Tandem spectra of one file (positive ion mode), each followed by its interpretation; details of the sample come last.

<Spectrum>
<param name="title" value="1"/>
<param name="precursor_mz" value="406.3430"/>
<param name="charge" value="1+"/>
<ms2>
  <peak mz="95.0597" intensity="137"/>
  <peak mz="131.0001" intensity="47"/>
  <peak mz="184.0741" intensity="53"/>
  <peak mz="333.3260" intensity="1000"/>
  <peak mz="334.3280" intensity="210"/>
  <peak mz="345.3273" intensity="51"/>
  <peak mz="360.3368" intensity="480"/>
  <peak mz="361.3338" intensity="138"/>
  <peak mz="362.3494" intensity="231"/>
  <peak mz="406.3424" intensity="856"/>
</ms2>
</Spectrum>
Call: Likely formula C24H43N3O2 ([M+H]+, ion C24H44N3O2+). Estimated probability 0.99. Elutes at 6.7 min.
Peak formulas, by exact mass: 95.0597 C5H7N2+ | 333.3260 C22H41N2+ loss of C2H3NO2 | 360.3368 C23H42N3+ loss of CH2O2 | 362.3494 C23H44N3+ loss of CO2 | 406.3424 C24H44N3O2+ precursor

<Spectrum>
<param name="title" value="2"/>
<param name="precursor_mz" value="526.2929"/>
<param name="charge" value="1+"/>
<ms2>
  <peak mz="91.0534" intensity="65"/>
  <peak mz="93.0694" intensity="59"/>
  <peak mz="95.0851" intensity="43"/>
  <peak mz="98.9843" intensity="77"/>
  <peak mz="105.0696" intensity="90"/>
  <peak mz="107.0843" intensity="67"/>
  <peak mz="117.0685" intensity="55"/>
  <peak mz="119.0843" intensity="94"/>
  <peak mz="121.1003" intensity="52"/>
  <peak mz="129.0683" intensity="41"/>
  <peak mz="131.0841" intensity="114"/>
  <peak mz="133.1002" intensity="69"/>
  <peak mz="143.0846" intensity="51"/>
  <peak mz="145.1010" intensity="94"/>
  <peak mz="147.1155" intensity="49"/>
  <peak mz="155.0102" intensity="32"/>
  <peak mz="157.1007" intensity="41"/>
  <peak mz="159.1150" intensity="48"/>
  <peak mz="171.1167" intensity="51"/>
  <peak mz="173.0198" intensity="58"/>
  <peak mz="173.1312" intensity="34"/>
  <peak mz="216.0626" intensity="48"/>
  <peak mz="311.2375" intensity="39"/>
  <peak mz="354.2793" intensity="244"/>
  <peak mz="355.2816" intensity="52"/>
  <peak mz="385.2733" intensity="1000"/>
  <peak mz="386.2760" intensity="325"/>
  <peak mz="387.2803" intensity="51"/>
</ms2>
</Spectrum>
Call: Lipid: LPE 22:6 (C27H44NO7P, [M+H]+). Double-bond position and branching are not determined. Elutes at 6.8 min.
Peak formulas, by exact mass: 91.0534 C7H7+ | 93.0694 C7H9+ | 95.0851 C7H11+ | 98.9843 H4O4P+ | 105.0696 C8H9+ | 107.0843 C8H11+ | 117.0685 C9H9+ | 119.0843 C9H11+ | 121.1003 C9H13+ | 129.0683 C10H9+ | 131.0841 C10H11+ | 133.1002 C10H13+ | 143.0846 C11H11+ | 145.1010 C11H13+ | 147.1155 C11H15+ | 157.1007 C12H13+ | 159.1150 C12H15+ | 171.1167 C13H15+ | 173.0198 C3H10O6P+ | 354.2793 C24H36NO+ loss of C3H9O6P | 385.2733 C25H37O3+ loss of C2H8NO4P

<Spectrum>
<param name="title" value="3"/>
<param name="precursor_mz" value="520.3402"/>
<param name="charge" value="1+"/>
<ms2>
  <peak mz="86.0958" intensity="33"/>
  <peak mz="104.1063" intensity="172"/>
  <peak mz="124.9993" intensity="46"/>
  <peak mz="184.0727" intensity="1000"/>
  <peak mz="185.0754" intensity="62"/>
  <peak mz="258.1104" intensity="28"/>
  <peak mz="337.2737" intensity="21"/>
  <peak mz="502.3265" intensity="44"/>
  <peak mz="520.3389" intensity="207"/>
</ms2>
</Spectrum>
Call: Level 3: LPC 18:2 | C26H50NO7P | [M+H]+. Elutes at 6.8 min.
Peak formulas, by exact mass: 104.1063 C5H14NO+ | 124.9993 C2H6O4P+ | 502.3265 C26H49NO6P+ loss of H2O | 520.3389 C26H51NO7P+ precursor

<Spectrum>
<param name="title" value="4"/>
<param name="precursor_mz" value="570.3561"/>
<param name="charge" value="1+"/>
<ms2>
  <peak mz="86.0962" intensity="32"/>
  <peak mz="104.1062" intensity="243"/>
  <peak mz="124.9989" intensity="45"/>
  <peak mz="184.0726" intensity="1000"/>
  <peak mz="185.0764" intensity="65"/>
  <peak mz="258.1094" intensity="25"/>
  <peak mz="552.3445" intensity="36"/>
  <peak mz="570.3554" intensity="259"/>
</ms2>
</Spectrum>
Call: Level 3: LPC 22:5 | C30H52NO7P | [M+H]+. Elutes at 7.0 min.
Peak formulas, by exact mass: 104.1062 C5H14NO+ | 124.9989 C2H6O4P+ | 570.3554 C30H53NO7P+ precursor

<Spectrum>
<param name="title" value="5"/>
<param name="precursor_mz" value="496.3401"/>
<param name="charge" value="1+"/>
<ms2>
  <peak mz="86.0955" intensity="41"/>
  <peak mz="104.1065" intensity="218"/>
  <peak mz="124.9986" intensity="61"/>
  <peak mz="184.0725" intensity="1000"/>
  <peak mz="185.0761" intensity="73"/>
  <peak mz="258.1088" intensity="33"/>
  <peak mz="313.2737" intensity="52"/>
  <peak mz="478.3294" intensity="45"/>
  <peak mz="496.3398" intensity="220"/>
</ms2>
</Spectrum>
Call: Fragments are those of a lysophosphatidylcholine. Mass fits LPC 16:0, C24H50NO7P, as [M+H]+. Elutes at 7.0 min.
Peak formulas, by exact mass: 86.0955 C5H12N+ | 104.1065 C5H14NO+ | 124.9986 C2H6O4P+ | 313.2737 C19H37O3+ loss of C5H14NO4P | 478.3294 C24H49NO6P+ loss of H2O | 496.3398 C24H51NO7P+ precursor

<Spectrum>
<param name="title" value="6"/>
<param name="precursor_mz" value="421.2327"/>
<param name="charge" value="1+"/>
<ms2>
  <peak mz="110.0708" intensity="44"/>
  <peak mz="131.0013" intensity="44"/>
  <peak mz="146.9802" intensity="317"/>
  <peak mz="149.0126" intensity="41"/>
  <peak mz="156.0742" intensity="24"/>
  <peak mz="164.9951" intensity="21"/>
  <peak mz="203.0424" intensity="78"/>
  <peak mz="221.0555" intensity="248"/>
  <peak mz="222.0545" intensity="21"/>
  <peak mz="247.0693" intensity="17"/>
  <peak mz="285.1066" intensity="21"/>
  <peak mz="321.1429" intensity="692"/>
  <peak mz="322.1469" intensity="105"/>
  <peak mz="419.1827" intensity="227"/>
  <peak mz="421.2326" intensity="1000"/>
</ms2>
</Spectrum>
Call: Likely formula C18H39O7P ([M+Na]+, ion C18H39NaO7P+). Likely class: Organic phosphoric acids and derivatives. Estimated probability 0.96. Elutes at 7.3 min.
Chance of each structure for C18H39O7P [M+Na]+: 0.17 Tri(butoxyethyl)phosphate, CCCCOCCOP(=O)(OCCOCCCC)OCCOCCCC | 0.83 none of these
Peak formulas, by exact mass: 146.9802 C2H5NaO4P+ | 203.0424 C6H13NaO4P+ | 321.1429 C12H27NaO6P+ loss of C6H12O | 421.2326 C18H39NaO7P+ precursor

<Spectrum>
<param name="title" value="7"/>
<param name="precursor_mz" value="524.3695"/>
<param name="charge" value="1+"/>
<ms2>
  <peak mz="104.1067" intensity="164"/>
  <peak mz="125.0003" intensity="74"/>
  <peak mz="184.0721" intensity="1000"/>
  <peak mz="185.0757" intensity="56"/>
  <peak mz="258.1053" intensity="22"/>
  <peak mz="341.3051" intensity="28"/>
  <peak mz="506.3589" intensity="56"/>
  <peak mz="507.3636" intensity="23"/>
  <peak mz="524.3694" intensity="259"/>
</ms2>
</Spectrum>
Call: LPC 18:0, C26H54NO7P, [M+H]+; lysophosphatidylcholine by its class-specific fragments. The spectrum gives chain length, not branching or attachment site. Elutes at 7.7 min.
Peak formulas, by exact mass: 104.1067 C5H14NO+ | 125.0003 C2H6O4P+ | 506.3589 C26H53NO6P+ loss of H2O | 524.3694 C26H55NO7P+ precursor

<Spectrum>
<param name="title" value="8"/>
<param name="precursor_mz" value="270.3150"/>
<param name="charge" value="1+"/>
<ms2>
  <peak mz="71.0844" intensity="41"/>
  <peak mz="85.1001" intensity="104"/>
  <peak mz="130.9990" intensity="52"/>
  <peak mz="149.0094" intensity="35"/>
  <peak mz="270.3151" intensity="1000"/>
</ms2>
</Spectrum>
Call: Composition C18H40N+; not identified further. Likely class: Organonitrogen compounds. Estimated probability 1.00. Elutes at 7.9 min.
Peak formulas, by exact mass: 71.0844 C5H11+ loss of C13H29N | 85.1001 C6H13+ loss of C12H27N | 270.3151 C18H40N+ precursor

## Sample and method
Source given for the study: food metagenome
Acquired on: maXis
Sample: treatment: cooked; extract: ethanol; method: C18 RP-UHPLC, maXis Impact QTOF, positive mode; material: self caught fish
Project: Qiime2 Metabolomics Plugin - Tutorial - Categorical Data
